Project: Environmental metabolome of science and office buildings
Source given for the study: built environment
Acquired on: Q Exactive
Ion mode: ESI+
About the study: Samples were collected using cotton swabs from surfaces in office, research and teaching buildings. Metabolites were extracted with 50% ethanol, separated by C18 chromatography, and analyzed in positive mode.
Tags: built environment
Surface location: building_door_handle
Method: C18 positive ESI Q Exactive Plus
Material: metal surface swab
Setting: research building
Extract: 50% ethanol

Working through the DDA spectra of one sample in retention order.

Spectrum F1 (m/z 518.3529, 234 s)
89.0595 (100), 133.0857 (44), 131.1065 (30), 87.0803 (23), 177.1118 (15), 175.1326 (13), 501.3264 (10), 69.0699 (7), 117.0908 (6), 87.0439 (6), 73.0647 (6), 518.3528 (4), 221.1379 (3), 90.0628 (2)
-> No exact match. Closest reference: dodecaethylene glycol, OCCOCCOCCOCCOCCOCCOCCOCCOCCOCCOCCOCCO ([M+NH4]+ 564.3590), shifted by -46.0055 (-CH2O2). That gives C23H48O11 ([M+NH4]+). Treat the relationship as a lead only.
Annotated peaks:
- 518.3528: C23H52NO11+ (precursor)
- 501.3264: C23H49O11+ (NH3 lost)
- 221.1379: C10H21O5+
- 175.1326: C9H19O3+
- 131.1065: C7H15O2+
- 117.0908: C6H13O2+
- 89.0595: C4H9O2+
- 87.0803: C5H11O+
- 87.0439: C4H7O2+
- 73.0647: C4H9O+

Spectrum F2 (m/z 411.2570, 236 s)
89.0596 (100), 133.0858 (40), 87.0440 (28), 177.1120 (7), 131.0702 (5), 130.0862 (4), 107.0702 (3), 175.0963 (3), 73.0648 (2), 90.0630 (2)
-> Ion C19H39O9+, likely [M+H]+ of C19H38O9; structure open.
Annotated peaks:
- 131.0702: C6H11O3+
- 89.0596: C4H9O2+
- 87.0440: C4H7O2+
Ranked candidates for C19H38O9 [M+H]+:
- C=CCOCCOCCOCCOCCOCCOCCOCCOCCO: 41%
- C=C(C)OCCOCCOCCOCCOCCOCCOCCOCCO: 5%
- something else: 54%

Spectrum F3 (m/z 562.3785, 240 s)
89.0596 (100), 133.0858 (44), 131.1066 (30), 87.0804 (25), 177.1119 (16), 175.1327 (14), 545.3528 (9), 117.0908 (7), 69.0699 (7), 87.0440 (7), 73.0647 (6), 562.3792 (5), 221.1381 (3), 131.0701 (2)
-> Level 3: related to the [M+NH4]+ ion of HO-PEG13-OH, OCCOCCOCCOCCOCCOCCOCCOCCOCCOCCOCCOCCOCCO, with -CH2O2 (-46.0055 Da). So [M+NH4]+ of C25H52O12. The scaffold is a hypothesis.
Annotated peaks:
- 562.3792: C25H56NO12+ (precursor)
- 221.1381: C10H21O5+
- 175.1327: C9H19O3+
- 131.1066: C7H15O2+
- 117.0908: C6H13O2+
- 89.0596: C4H9O2+
- 87.0804: C5H11O+
- 87.0440: C4H7O2+
- 73.0647: C4H9O+

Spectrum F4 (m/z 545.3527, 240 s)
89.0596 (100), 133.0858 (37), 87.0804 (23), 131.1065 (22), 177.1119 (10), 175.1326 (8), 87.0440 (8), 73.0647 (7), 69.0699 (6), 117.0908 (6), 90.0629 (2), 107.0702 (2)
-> Ion formula C25H53O12+; adduct and structure open. Class: Organooxygen compounds.
Annotated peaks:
- 175.1326: C9H19O3+
- 131.1065: C7H15O2+
- 117.0908: C6H13O2+
- 89.0596: C4H9O2+
- 87.0804: C5H11O+
- 87.0440: C4H7O2+
- 73.0647: C4H9O+
- 69.0699: C5H9+

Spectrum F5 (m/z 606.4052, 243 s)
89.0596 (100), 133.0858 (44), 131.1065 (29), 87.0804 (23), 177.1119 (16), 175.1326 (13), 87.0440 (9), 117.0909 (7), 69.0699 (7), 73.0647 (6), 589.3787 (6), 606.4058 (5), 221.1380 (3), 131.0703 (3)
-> Ion C27H60NO13+, likely [M+NH4]+ of C27H56O13; structure open.
Annotated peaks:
- 606.4058: C27H60NO13+ (precursor)
- 589.3787: C27H57O13+ (NH3 lost)
- 175.1326: C9H19O3+
- 131.1065: C7H15O2+
- 117.0909: C6H13O2+
- 89.0596: C4H9O2+
- 87.0804: C5H11O+
- 87.0440: C4H7O2+
- 73.0647: C4H9O+
- 69.0699: C5H9+
Ranked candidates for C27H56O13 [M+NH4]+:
- CCCOCCOCCOCCOCCOCCOCCOCCOCCOCCOCCOCCOCCO: 28%
- CC(C)OCCOCCOCCOCCOCCOCCOCCOCCOCCOCCOCCOCCO: 24%
- something else: 48%

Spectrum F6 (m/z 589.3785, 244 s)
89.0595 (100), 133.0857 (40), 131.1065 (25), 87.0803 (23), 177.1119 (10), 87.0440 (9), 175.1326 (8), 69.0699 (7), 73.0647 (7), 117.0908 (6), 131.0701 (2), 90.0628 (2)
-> Ion formula probably C27H57O13+. Another ion of the same compound would help confirm this.
Annotated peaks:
- 175.1326: C9H19O3+
- 131.1065: C7H15O2+
- 117.0908: C6H13O2+
- 89.0595: C4H9O2+
- 87.0803: C5H11O+
- 87.0440: C4H7O2+
- 73.0647: C4H9O+
- 69.0699: C5H9+

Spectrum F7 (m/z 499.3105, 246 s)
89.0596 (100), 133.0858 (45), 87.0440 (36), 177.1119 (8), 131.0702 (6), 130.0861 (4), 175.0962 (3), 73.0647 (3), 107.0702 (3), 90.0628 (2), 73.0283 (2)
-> Ion formula C23H47O11+; adduct and structure open. Class: Organooxygen compounds.
Annotated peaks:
- 131.0702: C6H11O3+
- 89.0596: C4H9O2+
- 87.0440: C4H7O2+

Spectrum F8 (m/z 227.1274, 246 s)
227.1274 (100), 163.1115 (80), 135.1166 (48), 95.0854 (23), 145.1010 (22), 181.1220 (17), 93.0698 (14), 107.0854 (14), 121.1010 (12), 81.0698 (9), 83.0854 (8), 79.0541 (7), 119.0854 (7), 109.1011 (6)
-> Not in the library, but it fragments like Dodecanedioic acid (O=C(O)CCCCCCCCCCC(=O)O) offset by -4.0313 = -H4. Ion C12H19O4+, neutral C12H18O4. The link is tentative.
Annotated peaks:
- 227.1274: C12H19O4+ (precursor)
- 181.1220: C11H17O2+ (CH2O2 lost)
- 163.1115: C11H15O+ (CH2O2 + H2O lost)
- 145.1010: C11H13+ (CH6O4 lost)
- 135.1166: C10H15+ (C2H4O4 lost)
- 121.1010: C9H13+
- 119.0854: C9H11+
- 109.1011: C8H13+
- 107.0854: C8H11+
- 95.0854: C7H11+
- 93.0698: C7H9+
- 83.0854: C6H11+
- 81.0698: C6H9+
- 79.0541: C6H7+

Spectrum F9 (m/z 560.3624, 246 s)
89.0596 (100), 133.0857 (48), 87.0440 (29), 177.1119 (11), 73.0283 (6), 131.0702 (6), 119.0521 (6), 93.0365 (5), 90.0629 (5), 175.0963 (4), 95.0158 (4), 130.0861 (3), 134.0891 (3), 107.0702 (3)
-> Ion C25H54NO12+, likely [M+NH4]+ of C25H50O12; structure open.
Annotated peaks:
- 131.0702: C6H11O3+
- 89.0596: C4H9O2+
- 87.0440: C4H7O2+
- 73.0283: C3H5O2+
Ranked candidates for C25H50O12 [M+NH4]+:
- C=CCOCCOCCOCCOCCOCCOCCOCCOCCOCCOCCOCCO: 44%
- CC(C)(C)OC(=O)CCOCCOCCOCCOCCOCCOCCOCCOCCOCCO: 5%
- C=C(C)OCCOCCOCCOCCOCCOCCOCCOCCOCCOCCOCCO (in silico): 3%
- something else: 48%

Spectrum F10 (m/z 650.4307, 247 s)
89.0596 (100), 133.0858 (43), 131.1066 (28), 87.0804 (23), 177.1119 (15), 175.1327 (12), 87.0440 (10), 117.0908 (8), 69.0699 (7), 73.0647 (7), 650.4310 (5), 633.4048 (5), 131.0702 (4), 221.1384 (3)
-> Ion C29H64NO14+, likely [M+NH4]+ of C29H60O14; structure open.
Annotated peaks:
- 650.4310: C29H64NO14+ (precursor)
- 633.4048: C29H61O14+ (NH3 lost)
- 175.1327: C9H19O3+
- 131.1066: C7H15O2+
- 117.0908: C6H13O2+
- 89.0596: C4H9O2+
- 87.0804: C5H11O+
- 87.0440: C4H7O2+
- 73.0647: C4H9O+
- 69.0699: C5H9+
Ranked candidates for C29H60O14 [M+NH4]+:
- CCCOCCOCCOCCOCCOCCOCCOCCOCCOCCOCCOCCOCCOCCO (in silico): 9%
- CC(C)OCCOCCOCCOCCOCCOCCOCCOCCOCCOCCOCCOCCOCCO (in silico): 6%
- something else: 85%

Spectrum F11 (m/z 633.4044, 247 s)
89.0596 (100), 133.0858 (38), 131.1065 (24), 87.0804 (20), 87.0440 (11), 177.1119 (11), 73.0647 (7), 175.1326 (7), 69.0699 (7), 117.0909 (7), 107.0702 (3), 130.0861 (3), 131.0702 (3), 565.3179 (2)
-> Ion formula probably C29H61O14+.
Annotated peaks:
- 175.1326: C9H19O3+
- 131.1065: C7H15O2+
- 117.0909: C6H13O2+
- 89.0596: C4H9O2+
- 87.0804: C5H11O+
- 87.0440: C4H7O2+
- 73.0647: C4H9O+
- 69.0699: C5H9+

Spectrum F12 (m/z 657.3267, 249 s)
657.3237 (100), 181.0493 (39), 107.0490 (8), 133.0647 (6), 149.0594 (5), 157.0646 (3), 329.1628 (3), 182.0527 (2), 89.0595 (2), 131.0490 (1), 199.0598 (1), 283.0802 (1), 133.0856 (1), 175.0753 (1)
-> Unknown.

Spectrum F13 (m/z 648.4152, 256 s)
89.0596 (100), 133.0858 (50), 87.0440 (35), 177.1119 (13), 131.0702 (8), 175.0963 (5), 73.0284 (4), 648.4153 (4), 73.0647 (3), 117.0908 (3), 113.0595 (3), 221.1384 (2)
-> Ion C29H62NO14+, likely [M+NH4]+ of C29H58O14; structure open.
Annotated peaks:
- 648.4153: C29H62NO14+ (precursor)
- 175.0963: C8H15O4+
- 131.0702: C6H11O3+
- 89.0596: C4H9O2+
- 87.0440: C4H7O2+
Ranked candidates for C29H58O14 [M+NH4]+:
- COC(=O)CCOCCOCCOCCOCCOCCOCCOCCOCCOCCOCCOCCOC(C)C: 24%
- C=CCOCCOCCOCCOCCOCCOCCOCCOCCOCCOCCOCCOCCOCCO: 20%
- CC(C)(C)OC(=O)CCOCCOCCOCCOCCOCCOCCOCCOCCOCCOCCOCCO: 7%
- something else: 49%

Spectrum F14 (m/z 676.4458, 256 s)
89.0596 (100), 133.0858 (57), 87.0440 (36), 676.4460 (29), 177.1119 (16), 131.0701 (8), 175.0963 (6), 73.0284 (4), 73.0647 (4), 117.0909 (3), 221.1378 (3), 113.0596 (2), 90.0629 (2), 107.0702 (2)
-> Ion C31H66NO14+, likely [M+NH4]+ of C31H62O14; structure open.
Annotated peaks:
- 676.4460: C31H66NO14+ (precursor)
- 175.0963: C8H15O4+
- 131.0701: C6H11O3+
- 89.0596: C4H9O2+
- 87.0440: C4H7O2+
- 73.0284: C3H5O2+

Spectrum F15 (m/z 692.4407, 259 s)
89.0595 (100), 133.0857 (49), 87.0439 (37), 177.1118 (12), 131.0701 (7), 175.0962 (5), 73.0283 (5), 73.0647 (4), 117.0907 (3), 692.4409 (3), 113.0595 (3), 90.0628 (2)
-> Ion C31H66NO15+, likely [M+NH4]+ of C31H62O15; structure open.
Annotated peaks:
- 692.4409: C31H66NO15+ (precursor)
- 175.0962: C8H15O4+
- 131.0701: C6H11O3+
- 89.0595: C4H9O2+
- 87.0439: C4H7O2+
- 73.0283: C3H5O2+
Ranked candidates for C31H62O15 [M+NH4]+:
- C=CCOCCOCCOCCOCCOCCOCCOCCOCCOCCOCCOCCOCCOCCOCCO: 26%
- CC(C)(C)OC(=O)CCOCCOCCOCCOCCOCCOCCOCCOCCOCCOCCOCCOCCO: 20%
- COC(=O)CCOCCOCCOCCOCCOCCOCCOCCOCCOCCOCCOCCOCCOC(C)C: 5%
- something else: 49%

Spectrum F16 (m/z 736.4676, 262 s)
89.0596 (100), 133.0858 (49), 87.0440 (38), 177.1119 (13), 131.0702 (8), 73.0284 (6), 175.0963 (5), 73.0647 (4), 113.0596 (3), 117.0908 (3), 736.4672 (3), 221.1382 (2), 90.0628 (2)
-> Ion C33H70NO16+, likely [M+NH4]+ of C33H66O16; structure open.
Annotated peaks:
- 736.4672: C33H70NO16+ (precursor)
- 175.0963: C8H15O4+
- 131.0702: C6H11O3+
- 89.0596: C4H9O2+
- 87.0440: C4H7O2+
- 73.0284: C3H5O2+
Ranked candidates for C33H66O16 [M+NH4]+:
- C=CCOCCOCCOCCOCCOCCOCCOCCOCCOCCOCCOCCOCCOCCOCCOCCO: 28%
- CC(C)(C)OC(=O)CCOCCOCCOCCOCCOCCOCCOCCOCCOCCOCCOCCOCCOCCO: 8%
- OCCOCCOCCOCCOCCOCCOCCOCCOCCOCCOCCOCCOCCOCCOC1CCCCO1 (in silico): 4%
- something else: 60%

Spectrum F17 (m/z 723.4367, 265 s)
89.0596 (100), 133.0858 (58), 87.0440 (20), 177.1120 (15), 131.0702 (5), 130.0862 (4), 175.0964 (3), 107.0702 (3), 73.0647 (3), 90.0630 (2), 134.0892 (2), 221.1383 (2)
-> [M+H]+ of C32H66O17: HO-PEG16-OH, OCCOCCOCCOCCOCCOCCOCCOCCOCCOCCOCCOCCOCCOCCOCCOCCO. Class: Organooxygen compounds.
Annotated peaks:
- 131.0702: C6H11O3+
- 89.0596: C4H9O2+ from *CCOCCO
- 87.0440: C4H7O2+
Ranked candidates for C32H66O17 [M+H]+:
- HO-PEG16-OH, OCCOCCOCCOCCOCCOCCOCCOCCOCCOCCOCCOCCOCCOCCOCCOCCO: 95%
- something else: 5%

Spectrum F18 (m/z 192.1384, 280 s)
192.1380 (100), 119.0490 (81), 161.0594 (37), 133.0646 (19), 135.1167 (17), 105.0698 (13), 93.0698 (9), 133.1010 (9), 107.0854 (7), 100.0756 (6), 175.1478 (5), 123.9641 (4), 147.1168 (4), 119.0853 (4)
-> Ion formula C12H18NO+; adduct and structure open.
Annotated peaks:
- 192.1380: C12H18NO+ (precursor)
- 147.1168: C11H15+ (CH3NO lost)
- 135.1167: C10H15+ (C2H3NO lost)
- 133.0646: C9H9O+ (C3H9N lost)
- 119.0853: C9H11+ (C3H7NO lost)
- 119.0490: C8H7O+ (C4H11N lost)
- 107.0854: C8H11+ (C4H7NO lost)
- 105.0698: C8H9+ (C4H9NO lost)
- 100.0756: C5H10NO+ (C7H8 lost)
- 93.0698: C7H9+ (C5H9NO lost)

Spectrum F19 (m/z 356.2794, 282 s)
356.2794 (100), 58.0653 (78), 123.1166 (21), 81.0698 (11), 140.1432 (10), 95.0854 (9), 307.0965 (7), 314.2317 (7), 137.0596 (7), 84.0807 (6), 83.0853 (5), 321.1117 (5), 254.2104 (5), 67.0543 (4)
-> Ion C20H38NO4+, likely [M+H]+ of C20H37NO4; structure open.
Annotated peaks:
- 356.2794: C20H38NO4+ (precursor)
- 314.2317: C17H32NO4+ (C3H6 lost)
- 254.2104: C15H28NO2+
- 140.1432: C9H18N+
- 137.0596: C8H9O2+
- 123.1166: C9H15+
- 95.0854: C7H11+
- 84.0807: C5H10N+
- 83.0853: C6H11+
- 81.0698: C6H9+
- 67.0543: C5H7+
- 58.0653: C3H8N+

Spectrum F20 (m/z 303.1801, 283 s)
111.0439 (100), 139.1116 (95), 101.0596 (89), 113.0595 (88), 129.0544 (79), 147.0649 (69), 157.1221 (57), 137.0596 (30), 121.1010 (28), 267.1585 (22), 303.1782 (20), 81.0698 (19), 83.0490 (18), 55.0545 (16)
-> Ion formula C15H27O6+; adduct and structure open.
Annotated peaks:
- 303.1782: C15H27O6+ (precursor)
- 267.1585: C15H23O4+ (2 H2O lost)
- 157.1221: C9H17O2+
- 147.0649: C6H11O4+
- 139.1116: C9H15O+
- 137.0596: C8H9O2+
- 129.0544: C6H9O3+
- 121.1010: C9H13+
- 113.0595: C6H9O2+
- 111.0439: C6H7O2+
- 101.0596: C5H9O2+
- 83.0490: C5H7O+
- 81.0698: C6H9+
- 55.0545: C4H7+

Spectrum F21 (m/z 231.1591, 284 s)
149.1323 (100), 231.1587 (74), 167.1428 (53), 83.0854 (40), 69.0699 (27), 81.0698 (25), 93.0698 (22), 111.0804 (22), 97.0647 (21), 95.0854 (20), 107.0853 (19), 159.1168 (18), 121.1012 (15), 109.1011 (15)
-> Ion C12H23O4+, likely [M+H]+ of C12H22O4; structure open.
Annotated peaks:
- 231.1587: C12H23O4+ (precursor)
- 167.1428: C11H19O+ (CH2O2 + H2O lost)
- 159.1168: C12H15+ (H8O4 lost)
- 149.1323: C11H17+ (CH6O4 lost)
- 121.1012: C9H13+
- 111.0804: C7H11O+
- 109.1011: C8H13+
- 107.0853: C8H11+
- 97.0647: C6H9O+
- 95.0854: C7H11+
- 93.0698: C7H9+
- 83.0854: C6H11+
- 81.0698: C6H9+
- 69.0699: C5H9+
Ranked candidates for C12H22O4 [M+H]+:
- Dodecanedioic acid, O=C(O)CCCCCCCCCCC(=O)O: 39%
- something else: 61%

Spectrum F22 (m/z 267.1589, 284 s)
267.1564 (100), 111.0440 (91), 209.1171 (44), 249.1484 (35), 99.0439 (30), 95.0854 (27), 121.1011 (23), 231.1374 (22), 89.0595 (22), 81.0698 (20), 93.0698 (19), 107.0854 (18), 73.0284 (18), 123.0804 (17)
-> No confident match or formula.

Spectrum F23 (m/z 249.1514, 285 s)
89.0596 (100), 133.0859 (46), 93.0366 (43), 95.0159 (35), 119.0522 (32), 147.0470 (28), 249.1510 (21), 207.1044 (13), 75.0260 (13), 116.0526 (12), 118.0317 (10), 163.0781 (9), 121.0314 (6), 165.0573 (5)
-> Precursor ion composition C12H25O3S+; no structure assigned. Co-elutes with F22, which gives this ion as a fragment: possibly formed in the source.
Annotated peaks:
- 249.1510: C12H25O3S+ (precursor)
- 207.1044: C9H19O3S+ (C3H6 lost)
- 165.0573: C6H13O3S+ (C6H12 lost)
- 163.0781: C7H15O2S+ (C5H10O lost)
- 147.0470: C6H11O2S+
- 121.0314: C4H9O2S+
- 119.0522: C5H11OS+
- 95.0159: C2H7O2S+
- 93.0366: C3H9OS+
- 75.0260: C3H7S+

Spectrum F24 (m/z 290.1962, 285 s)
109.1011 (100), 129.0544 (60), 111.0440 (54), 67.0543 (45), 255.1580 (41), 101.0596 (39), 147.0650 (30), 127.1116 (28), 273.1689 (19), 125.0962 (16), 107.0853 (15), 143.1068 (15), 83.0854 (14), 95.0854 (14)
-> Ion formula C14H28NO5+; adduct and structure open.
Annotated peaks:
- 273.1689: C14H25O5+ (NH3 lost)
- 255.1580: C14H23O4+ (H2O + NH3 lost)
- 147.0650: C6H11O4+
- 143.1068: C8H15O2+
- 129.0544: C6H9O3+
- 127.1116: C8H15O+
- 125.0962: C8H13O+
- 111.0440: C6H7O2+
- 109.1011: C8H13+
- 107.0853: C8H11+
- 101.0596: C5H9O2+
- 95.0854: C7H11+
- 83.0854: C6H11+
- 67.0543: C5H7+

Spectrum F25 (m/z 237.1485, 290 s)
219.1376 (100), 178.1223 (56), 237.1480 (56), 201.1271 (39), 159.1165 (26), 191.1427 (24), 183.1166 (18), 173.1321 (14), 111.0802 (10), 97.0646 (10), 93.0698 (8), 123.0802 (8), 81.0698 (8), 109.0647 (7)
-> Ion C14H21O3+, likely [M+H]+ of C14H20O3; structure open.
Annotated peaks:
- 237.1480: C14H21O3+ (precursor)
- 219.1376: C14H19O2+ (H2O lost)
- 201.1271: C14H17O+ (2 H2O lost)
- 191.1427: C13H19O+ (CH2O2 lost)
- 183.1166: C14H15+ (3 H2O lost)
- 173.1321: C13H17+ (CH2O2 + H2O lost)
- 159.1165: C12H15+ (C2H6O3 lost)
- 123.0802: C8H11O+
- 111.0802: C7H11O+
- 109.0647: C7H9O+
- 97.0646: C6H9O+
- 93.0698: C7H9+
- 81.0698: C6H9+

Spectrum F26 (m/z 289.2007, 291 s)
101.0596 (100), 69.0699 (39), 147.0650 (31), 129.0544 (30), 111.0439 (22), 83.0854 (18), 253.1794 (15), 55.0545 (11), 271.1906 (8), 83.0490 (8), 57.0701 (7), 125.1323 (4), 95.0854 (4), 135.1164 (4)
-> Ion C15H29O5+, likely [M+H]+ of C15H28O5; structure open.
Annotated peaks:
- 271.1906: C15H27O4+ (H2O lost)
- 253.1794: C15H25O3+ (2 H2O lost)
- 147.0650: C6H11O4+
- 135.1164: C10H15+
- 129.0544: C6H9O3+
- 125.1323: C9H17+
- 111.0439: C6H7O2+
- 101.0596: C5H9O2+
- 95.0854: C7H11+
- 83.0854: C6H11+
- 83.0490: C5H7O+
- 69.0699: C5H9+
- 57.0701: C4H9+
- 55.0545: C4H7+
Ranked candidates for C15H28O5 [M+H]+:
- 6-(9-hydroxynonoxy)-6-oxohexanoic acid, O=C(O)CCCCC(=O)OCCCCCCCCCO: 25%
- something else: 75%

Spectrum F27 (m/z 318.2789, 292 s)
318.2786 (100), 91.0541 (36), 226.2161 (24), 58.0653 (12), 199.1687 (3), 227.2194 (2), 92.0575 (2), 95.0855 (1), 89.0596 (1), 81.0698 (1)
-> Ion formula C21H36NO+; adduct and structure open.
Annotated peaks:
- 318.2786: C21H36NO+ (precursor)
- 226.2161: C14H28NO+ (C7H8 lost)
- 91.0541: C7H7+
- 58.0653: C3H8N+

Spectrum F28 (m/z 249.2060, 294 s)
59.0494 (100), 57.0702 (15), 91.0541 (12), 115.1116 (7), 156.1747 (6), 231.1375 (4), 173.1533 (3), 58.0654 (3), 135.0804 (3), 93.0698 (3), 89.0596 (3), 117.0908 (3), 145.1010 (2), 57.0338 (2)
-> Ion C13H29O4+, likely [M+H]+ of C13H28O4; structure open. Class: Organooxygen compounds.
Annotated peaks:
- 115.1116: C7H15O+
- 91.0541: C7H7+
- 59.0494: C3H7O+
- 57.0702: C4H9+

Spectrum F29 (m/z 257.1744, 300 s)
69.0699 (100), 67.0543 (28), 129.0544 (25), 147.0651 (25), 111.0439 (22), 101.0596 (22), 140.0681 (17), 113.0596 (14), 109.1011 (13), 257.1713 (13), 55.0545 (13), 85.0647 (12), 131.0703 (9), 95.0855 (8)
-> Ion formula C14H25O4+; adduct and structure open.
Annotated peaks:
- 147.0651: C6H11O4+
- 131.0703: C6H11O3+
- 129.0544: C6H9O3+
- 113.0596: C6H9O2+
- 111.0439: C6H7O2+
- 109.1011: C8H13+
- 101.0596: C5H9O2+
- 95.0855: C7H11+
- 85.0647: C5H9O+
- 69.0699: C5H9+
- 67.0543: C5H7+
- 55.0545: C4H7+

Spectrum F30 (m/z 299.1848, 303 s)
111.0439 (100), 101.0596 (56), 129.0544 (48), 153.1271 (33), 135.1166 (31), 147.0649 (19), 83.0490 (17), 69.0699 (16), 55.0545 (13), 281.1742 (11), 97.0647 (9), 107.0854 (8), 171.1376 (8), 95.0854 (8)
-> Ion formula C16H27O5+; adduct and structure open.
Annotated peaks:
- 281.1742: C16H25O4+ (H2O lost)
- 171.1376: C10H19O2+
- 153.1271: C10H17O+
- 147.0649: C6H11O4+
- 135.1166: C10H15+
- 129.0544: C6H9O3+
- 111.0439: C6H7O2+
- 107.0854: C8H11+
- 101.0596: C5H9O2+
- 97.0647: C6H9O+
- 95.0854: C7H11+
- 83.0490: C5H7O+
- 69.0699: C5H9+
- 55.0545: C4H7+

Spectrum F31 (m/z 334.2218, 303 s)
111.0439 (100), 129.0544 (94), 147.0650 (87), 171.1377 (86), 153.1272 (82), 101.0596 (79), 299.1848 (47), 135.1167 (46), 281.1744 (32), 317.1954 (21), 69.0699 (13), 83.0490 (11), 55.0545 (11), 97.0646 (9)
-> Ion C16H32NO6+, likely [M+NH4]+ of C16H28O6; structure open.
Annotated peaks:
- 317.1954: C16H29O6+ (NH3 lost)
- 299.1848: C16H27O5+ (H2O + NH3 lost)
- 281.1744: C16H25O4+ (2 H2O + NH3 lost)
- 171.1377: C10H19O2+
- 153.1272: C10H17O+
- 147.0650: C6H11O4+
- 135.1167: C10H15+
- 129.0544: C6H9O3+
- 111.0439: C6H7O2+
- 101.0596: C5H9O2+
- 97.0646: C6H9O+
- 83.0490: C5H7O+
- 69.0699: C5H9+
- 55.0545: C4H7+
Ranked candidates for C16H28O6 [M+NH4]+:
- O=C(O)CCCCCCCCCOC(=O)CCCCC(=O)O (in silico): 17%
- something else: 83%

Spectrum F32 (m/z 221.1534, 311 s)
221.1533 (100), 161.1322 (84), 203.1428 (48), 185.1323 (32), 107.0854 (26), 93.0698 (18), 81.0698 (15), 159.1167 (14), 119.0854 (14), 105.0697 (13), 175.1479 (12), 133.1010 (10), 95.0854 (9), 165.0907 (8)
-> Ion C14H21O2+, likely [M+H]+ of C14H20O2; structure open.
Annotated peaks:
- 221.1533: C14H21O2+ (precursor)
- 203.1428: C14H19O+ (H2O lost)
- 185.1323: C14H17+ (2 H2O lost)
- 175.1479: C13H19+ (CH2O2 lost)
- 165.0907: C10H13O2+ (C4H8 lost)
- 161.1322: C12H17+ (C2H4O2 lost)
- 159.1167: C12H15+ (C2H6O2 lost)
- 119.0854: C9H11+
- 107.0854: C8H11+
- 105.0697: C8H9+
- 95.0854: C7H11+
- 93.0698: C7H9+
- 81.0698: C6H9+

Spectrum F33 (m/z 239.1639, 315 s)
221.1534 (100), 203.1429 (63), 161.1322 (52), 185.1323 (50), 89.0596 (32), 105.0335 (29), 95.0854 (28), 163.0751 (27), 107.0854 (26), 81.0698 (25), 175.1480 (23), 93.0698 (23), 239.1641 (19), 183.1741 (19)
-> Ion formula C14H23O3+; adduct and structure open.
Annotated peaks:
- 239.1641: C14H23O3+ (precursor)
- 221.1534: C14H21O2+ (H2O lost)
- 203.1429: C14H19O+ (2 H2O lost)
- 185.1323: C14H17+ (3 H2O lost)
- 183.1741: C12H23O+ (C2O2 lost)
- 175.1480: C13H19+ (CH2O2 + H2O lost)
- 161.1322: C12H17+ (C2H6O3 lost)
- 107.0854: C8H11+
- 105.0335: C7H5O+
- 95.0854: C7H11+
- 93.0698: C7H9+
- 81.0698: C6H9+
